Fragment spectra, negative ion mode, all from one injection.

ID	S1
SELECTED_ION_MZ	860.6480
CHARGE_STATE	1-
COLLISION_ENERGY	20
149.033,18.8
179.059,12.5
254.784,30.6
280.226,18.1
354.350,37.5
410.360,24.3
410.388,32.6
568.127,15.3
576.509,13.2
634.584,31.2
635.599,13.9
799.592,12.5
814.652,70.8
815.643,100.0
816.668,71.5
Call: The ion is C47H90NO12-. Eluted at 4.8 min.

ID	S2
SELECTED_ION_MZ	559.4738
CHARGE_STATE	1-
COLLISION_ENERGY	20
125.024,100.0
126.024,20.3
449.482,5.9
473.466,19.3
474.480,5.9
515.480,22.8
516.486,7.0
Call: Likely formula C36H64O4 ([M-H]-, ion C36H63O4-). Eluted at 5.5 min.
Chance of each structure for C36H64O4 [M-H]-: CCCCCCCCCCCCCCCCCCCCCCCCCCCCCC(=O)c1c(O)cc(O)cc1O (in silico), p=20%; not listed, p=80%

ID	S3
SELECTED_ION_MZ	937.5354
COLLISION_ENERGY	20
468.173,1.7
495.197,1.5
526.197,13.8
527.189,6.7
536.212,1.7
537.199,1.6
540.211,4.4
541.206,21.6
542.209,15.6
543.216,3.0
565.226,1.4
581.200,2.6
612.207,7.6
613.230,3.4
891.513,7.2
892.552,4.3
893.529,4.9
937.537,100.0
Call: Not annotated. Eluted at 5.2 min.

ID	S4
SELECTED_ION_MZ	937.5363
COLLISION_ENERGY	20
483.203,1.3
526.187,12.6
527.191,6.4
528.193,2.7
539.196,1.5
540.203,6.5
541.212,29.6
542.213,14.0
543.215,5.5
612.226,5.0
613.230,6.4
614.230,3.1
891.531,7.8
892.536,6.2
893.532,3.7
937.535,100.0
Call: No annotation. Eluted at 5.2 min.

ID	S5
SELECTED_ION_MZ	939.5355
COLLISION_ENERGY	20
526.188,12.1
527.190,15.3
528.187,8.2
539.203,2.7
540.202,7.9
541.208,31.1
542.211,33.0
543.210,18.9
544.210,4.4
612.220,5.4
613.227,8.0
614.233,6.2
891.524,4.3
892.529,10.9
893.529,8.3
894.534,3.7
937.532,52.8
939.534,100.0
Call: Unknown. Eluted at 5.2 min.

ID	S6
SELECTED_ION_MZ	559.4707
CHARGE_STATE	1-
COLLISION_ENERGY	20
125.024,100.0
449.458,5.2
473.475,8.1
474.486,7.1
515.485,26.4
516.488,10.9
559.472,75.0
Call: Likely formula C36H64O4 ([M-H]-, ion C36H63O4-). Eluted at 5.5 min.
Chance of each structure for C36H64O4 [M-H]-: CCCCCCCCCCCCCCCCCCCCCCCCCCCCCC(=O)c1c(O)cc(O)cc1O (in silico), p=12%; not listed, p=88%

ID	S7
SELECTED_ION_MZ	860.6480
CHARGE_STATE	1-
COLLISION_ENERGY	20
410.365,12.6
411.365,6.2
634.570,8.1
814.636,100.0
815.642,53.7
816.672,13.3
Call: The ion is C47H90NO12-. Eluted at 4.8 min.

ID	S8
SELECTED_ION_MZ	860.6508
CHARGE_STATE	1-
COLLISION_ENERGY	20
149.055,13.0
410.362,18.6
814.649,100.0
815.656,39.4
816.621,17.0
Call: The ion is C47H90NO12-. Class: Sphingolipids. Eluted at 4.8 min.

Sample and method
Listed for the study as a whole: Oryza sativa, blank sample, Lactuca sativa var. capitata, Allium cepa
MS platform: Waters Xevo G2 Q-Tof
Run details: organism: Lactuca sativa var. crispa; tissue: leaf, stem; growth med: soil (promix and vermiculite)
Study: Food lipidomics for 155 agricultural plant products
